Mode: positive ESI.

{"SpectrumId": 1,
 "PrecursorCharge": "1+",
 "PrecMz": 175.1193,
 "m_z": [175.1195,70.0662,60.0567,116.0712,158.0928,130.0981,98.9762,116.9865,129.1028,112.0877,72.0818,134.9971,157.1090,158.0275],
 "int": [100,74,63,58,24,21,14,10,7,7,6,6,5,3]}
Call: [M+H]+, C6H14N4O2, C(N)(CCCNC(=N)N)C(=O)O, Arginine [level 2]. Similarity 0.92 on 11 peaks. RT 1.5 min.
Peak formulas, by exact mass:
- 175.1195 C6H15N4O2+ precursor
- 158.0928 C6H12N3O2+ loss of NH3
- 157.1090 C6H13N4O+ loss of H2O
- 130.0981 C5H12N3O+ loss of CH3NO
- 116.0712 C5H10NO2+ from *CCCC(N)C(=O)O
- 112.0877 C5H10N3+ loss of CH5NO2
- 72.0818 C4H10N+ loss of C2H5N3O2
- 70.0662 C4H8N+ loss of C2H7N3O2

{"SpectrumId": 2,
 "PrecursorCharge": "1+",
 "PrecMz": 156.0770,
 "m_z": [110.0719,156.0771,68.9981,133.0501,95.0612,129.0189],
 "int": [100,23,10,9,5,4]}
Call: Neutral formula C6H9N3O2 ([M+H]+); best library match histidine, SMILES NC(Cc1cnc[nH]1)C(=O)O. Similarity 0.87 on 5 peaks. RT 1.5 min.
Peak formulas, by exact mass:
- 156.0771 C6H10N3O2+ precursor
- 110.0719 C5H8N3+ histidine immonium
- 95.0612 C5H7N2+ loss of CH3NO2

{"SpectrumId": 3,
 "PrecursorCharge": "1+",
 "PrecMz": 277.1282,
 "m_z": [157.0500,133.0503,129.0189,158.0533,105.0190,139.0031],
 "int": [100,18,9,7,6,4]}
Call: Level 2: Triethyl citrate | C12H20O7 | [M+H]+ | CCOC(=O)CC(O)(CC(=O)OCC)C(=O)OCC. RT 1.5 min.
Peak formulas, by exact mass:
- 157.0500 C7H9O4+ loss of C5H12O3
- 133.0503 C5H9O4+ loss of C7H12O3
- 129.0189 C5H5O4+ loss of C7H16O3
- 105.0190 C3H5O4+ loss of C9H16O3

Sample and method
Organism or sample type: Homo sapiens
Instrument: Q Exactive
Material: cultured cells
Dataset: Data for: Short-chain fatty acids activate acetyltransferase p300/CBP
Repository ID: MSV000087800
